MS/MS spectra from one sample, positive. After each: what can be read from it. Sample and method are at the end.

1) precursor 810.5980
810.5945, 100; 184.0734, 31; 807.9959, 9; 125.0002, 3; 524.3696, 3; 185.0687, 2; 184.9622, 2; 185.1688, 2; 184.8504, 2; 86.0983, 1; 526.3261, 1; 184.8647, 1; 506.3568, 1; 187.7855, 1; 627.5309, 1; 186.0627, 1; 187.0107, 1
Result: Level 3: PC 38:4 | C46H84NO8P | [M+H]+. Observed at 409 s.
Fragment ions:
  125.0002 C2H6O4P+
  184.0734 C5H15NO4P+
  524.3696 C26H55NO7P+
  526.3261 C28H49NO6P+
  810.5945 C46H85NO8P+ (precursor)

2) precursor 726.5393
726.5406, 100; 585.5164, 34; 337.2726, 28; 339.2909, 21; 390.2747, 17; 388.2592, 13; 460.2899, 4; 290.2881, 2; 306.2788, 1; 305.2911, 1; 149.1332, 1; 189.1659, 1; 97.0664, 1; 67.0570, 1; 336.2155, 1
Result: C41H77NO7P+; most likely C41H76NO7P as [M+H]+. No structure assigned. Likely class: Glycerophospholipids. Observed at 411 s.
Fragment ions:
  337.2726 C21H37O3+
  339.2909 C21H39O3+
  388.2592 C20H39NO4P+
  390.2747 C20H41NO4P+
  726.5406 C41H77NO7P+ (precursor)

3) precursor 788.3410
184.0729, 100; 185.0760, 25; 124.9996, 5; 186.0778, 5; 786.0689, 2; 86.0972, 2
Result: No annotation. Observed at 411 s.

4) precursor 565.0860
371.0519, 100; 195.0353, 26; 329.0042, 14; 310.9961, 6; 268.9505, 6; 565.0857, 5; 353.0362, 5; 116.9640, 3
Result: Not annotated. Observed at 419 s.

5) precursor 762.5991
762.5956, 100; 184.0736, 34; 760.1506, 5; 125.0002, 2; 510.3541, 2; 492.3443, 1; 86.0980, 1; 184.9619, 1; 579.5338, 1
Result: PC 34:0, C42H84NO8P, [M+H]+; phosphatidylcholine by its class-specific fragments. Sum composition; the individual chains are not resolved. Observed at 427 s.
Fragment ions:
  125.0002 C2H6O4P+
  184.0736 C5H15NO4P+
  510.3541 C25H53NO7P+
  762.5956 C42H85NO8P+ (precursor)

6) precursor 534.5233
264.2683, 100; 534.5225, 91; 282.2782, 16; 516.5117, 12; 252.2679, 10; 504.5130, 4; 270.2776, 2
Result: Composition C35H68NO2+; not identified further. Likely class: Sphingolipids. Observed at 431 s.
Fragment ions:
  252.2679 C17H34N+
  264.2683 C18H34N+
  282.2782 C18H36NO+
  516.5117 C35H66NO+ (H2O lost)
  534.5225 C35H68NO2+ (precursor)

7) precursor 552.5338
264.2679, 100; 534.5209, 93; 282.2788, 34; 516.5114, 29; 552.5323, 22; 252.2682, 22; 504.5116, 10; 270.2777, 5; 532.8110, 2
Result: Lipid: Cer 18:1;O2/17:0 (C35H69NO3, [M+H]+). Double-bond positions are not determined. Observed at 432 s.
Fragment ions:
  252.2682 C17H34N+
  264.2679 C18H34N+
  270.2777 C17H36NO+
  282.2788 C18H36NO+
  504.5116 C34H66NO+ (CH4O2 lost)
  516.5114 C35H66NO+ (2 H2O lost)
  552.5323 C35H70NO3+ (precursor)

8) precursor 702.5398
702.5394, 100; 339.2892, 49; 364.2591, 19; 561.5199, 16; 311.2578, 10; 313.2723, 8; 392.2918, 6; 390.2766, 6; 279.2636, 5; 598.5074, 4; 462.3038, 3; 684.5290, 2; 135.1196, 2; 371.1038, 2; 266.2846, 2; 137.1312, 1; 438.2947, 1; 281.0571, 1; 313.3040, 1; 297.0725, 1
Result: C39H77NO7P+; most likely C39H76NO7P as [M+H]+. No structure assigned. Likely class: Glycerophospholipids. Observed at 432 s.
Fragment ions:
  311.2578 C19H35O3+
  313.2723 C19H37O3+
  339.2892 C21H39O3+
  364.2591 C18H39NO4P+
  390.2766 C20H41NO4P+
  392.2918 C20H43NO4P+
  684.5290 C39H75NO6P+ (H2O lost)
  702.5394 C39H77NO7P+ (precursor)

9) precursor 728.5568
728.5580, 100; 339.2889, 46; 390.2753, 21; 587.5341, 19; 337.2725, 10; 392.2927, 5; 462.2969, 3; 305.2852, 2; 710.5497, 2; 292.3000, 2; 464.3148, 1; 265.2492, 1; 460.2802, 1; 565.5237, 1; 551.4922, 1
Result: C41H79NO7P+; most likely C41H78NO7P as [M+H]+. No structure assigned. Likely class: Glycerophospholipids. Observed at 436 s.
Fragment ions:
  337.2725 C21H37O3+
  339.2889 C21H39O3+
  390.2753 C20H41NO4P+
  462.2969 C23H45NO6P+
  728.5580 C41H79NO7P+ (precursor)

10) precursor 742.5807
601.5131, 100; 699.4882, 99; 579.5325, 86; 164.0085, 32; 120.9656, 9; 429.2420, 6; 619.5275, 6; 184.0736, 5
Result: No annotation. Observed at 437 s.

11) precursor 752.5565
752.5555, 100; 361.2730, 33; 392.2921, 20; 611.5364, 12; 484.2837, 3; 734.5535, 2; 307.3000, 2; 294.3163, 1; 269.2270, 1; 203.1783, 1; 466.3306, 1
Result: Lipid PE O-38:5 (C43H78NO7P, [M+H]+); chains and positions are not fixed. Observed at 439 s.
Fragment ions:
  294.3163 C20H40N+
  307.3000 C21H39O+
  361.2730 C23H37O3+
  392.2921 C20H43NO4P+
  484.2837 C25H43NO6P+
  611.5364 C41H71O3+
  752.5555 C43H79NO7P+ (precursor)

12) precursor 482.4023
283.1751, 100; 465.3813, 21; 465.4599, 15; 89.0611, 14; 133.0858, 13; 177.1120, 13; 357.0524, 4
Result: C25H56NO7+; most likely C25H52O7 as [M+NH4]+. No structure assigned. Observed at 447 s.
Fragment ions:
  283.1751 C12H27O7+
  465.3813 C25H53O7+ (NH3 lost)
Possible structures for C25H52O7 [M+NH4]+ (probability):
  CCCCCCCCCCCCCOCCOCCOCCOCCOCCOCCO (0.20)
  CCCCCCCCCCCC(C)OCCOCCOCCOCCOCCOCCO (in silico) (0.10)
  something else (0.70)

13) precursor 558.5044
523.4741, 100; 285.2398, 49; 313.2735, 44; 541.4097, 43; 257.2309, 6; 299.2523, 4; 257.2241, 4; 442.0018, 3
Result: Unassigned. Observed at 447 s.

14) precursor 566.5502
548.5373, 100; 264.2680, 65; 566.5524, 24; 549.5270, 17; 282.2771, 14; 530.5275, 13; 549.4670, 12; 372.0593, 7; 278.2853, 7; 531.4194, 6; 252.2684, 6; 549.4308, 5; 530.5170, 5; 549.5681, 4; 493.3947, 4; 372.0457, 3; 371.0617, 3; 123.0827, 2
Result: Cer 18:1;O2/18:0, C36H71NO3, [M+H]+; ceramide by its class-specific fragments. Double-bond positions are not determined. Observed at 452 s.
Fragment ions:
  252.2684 C17H34N+
  264.2680 C18H34N+
  278.2853 C19H36N+
  530.5275 C36H68NO+ (2 H2O lost)
  548.5373 C36H70NO2+ (H2O lost)
  549.5270 C36H69O3+ (NH3 lost)
  566.5524 C36H72NO3+ (precursor)

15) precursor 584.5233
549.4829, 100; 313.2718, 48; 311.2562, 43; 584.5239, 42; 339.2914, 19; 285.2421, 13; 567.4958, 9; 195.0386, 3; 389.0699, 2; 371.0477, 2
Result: Lipid: DG 32:1 (C35H66O5, [M+NH4]+). Observed at 452 s.
Fragment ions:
  285.2421 C17H33O3+
  311.2562 C19H35O3+
  339.2914 C21H39O3+
  567.4958 C35H67O5+ (NH3 lost)
  584.5239 C35H70NO5+ (precursor)

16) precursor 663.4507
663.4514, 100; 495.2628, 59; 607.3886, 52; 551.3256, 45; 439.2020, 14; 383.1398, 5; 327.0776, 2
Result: Level 2: Tris(2,4-di-tert-butylphenyl)phosphate | C42H63O4P | [M+H]+ | CC(C)(C)c1ccc(OP(=O)(Oc2ccc(C(C)(C)C)cc2C(C)(C)C)Oc2ccc(C(C)(C)C)cc2C(C)(C)C)c(C(C)(C)C)c1. Belongs to Organic acids and derivatives / Organic phosphoric acids and derivatives. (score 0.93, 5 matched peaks). Observed at 460 s.
Fragment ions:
  383.1398 C22H24O4P+
  439.2020 C26H32O4P+
  551.3256 C34H48O4P+
  607.3886 C38H56O4P+ (C4H8 lost)
  663.4514 C42H64O4P+ (precursor)

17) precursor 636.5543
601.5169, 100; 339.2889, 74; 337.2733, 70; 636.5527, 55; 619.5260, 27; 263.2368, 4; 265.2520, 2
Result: Lipid: DG 18:1_18:2 (C39H70O5, [M+NH4]+). Observed at 465 s.
Fragment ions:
  263.2368 C18H31O+
  337.2733 C21H37O3+
  339.2889 C21H39O3+
  601.5169 C39H69O4+ (H2O + NH3 lost)
  619.5260 C39H71O5+ (NH3 lost)
  636.5527 C39H74NO5+ (precursor)

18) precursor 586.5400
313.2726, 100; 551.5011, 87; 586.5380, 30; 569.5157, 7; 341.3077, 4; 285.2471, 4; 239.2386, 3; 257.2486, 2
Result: Head-group and chain ions give diacylglycerol: DG 16:0_16:0, C35H68O5, [M+NH4]+. Observed at 478 s.
Fragment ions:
  313.2726 C19H37O3+
  551.5011 C35H67O4+ (H2O + NH3 lost)
  569.5157 C35H69O5+ (NH3 lost)
  586.5380 C35H72NO5+ (precursor)

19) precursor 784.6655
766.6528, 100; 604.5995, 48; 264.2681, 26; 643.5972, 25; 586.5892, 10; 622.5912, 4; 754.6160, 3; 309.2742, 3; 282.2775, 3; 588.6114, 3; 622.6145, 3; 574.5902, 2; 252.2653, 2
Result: C46H90NO8+; most likely C46H89NO8 as [M+H]+. No structure assigned. Likely class: Sphingolipids. Observed at 479 s.
Fragment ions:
  264.2681 C18H34N+
  586.5892 C40H76NO+
  604.5995 C40H78NO2+
  766.6528 C46H88NO7+ (H2O lost)

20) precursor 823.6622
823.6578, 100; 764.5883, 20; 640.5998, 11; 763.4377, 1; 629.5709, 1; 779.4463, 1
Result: Not annotated. Observed at 481 s.

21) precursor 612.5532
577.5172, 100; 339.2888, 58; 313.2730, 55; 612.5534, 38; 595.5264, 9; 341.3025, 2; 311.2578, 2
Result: Level 3: DG 16:0_18:1 | C37H70O5 | [M+NH4]+. Observed at 484 s.
Fragment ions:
  313.2730 C19H37O3+
  339.2888 C21H39O3+
  577.5172 C37H69O4+ (H2O + NH3 lost)
  595.5264 C37H71O5+ (NH3 lost)
  612.5534 C37H74NO5+ (precursor)

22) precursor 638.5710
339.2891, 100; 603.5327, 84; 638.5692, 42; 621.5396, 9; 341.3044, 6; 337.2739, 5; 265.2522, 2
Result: Fragments are those of a diacylglycerol. Mass fits DG 18:1_18:1, C39H72O5, as [M+NH4]+. Observed at 488 s.
Fragment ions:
  337.2739 C21H37O3+
  339.2891 C21H39O3+
  341.3044 C21H41O3+
  603.5327 C39H71O4+ (H2O + NH3 lost)
  638.5692 C39H76NO5+ (precursor)

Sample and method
Organism or sample type: Mus musculus
Method: positive ion mode
Health: diabetic
Genotype: db/db diabetic
Material: Plasma
Title: Metabolomics Workbench ST000667 - GNPS - Diabetic Microvascular Plasma/Tissue Comparison
Accession: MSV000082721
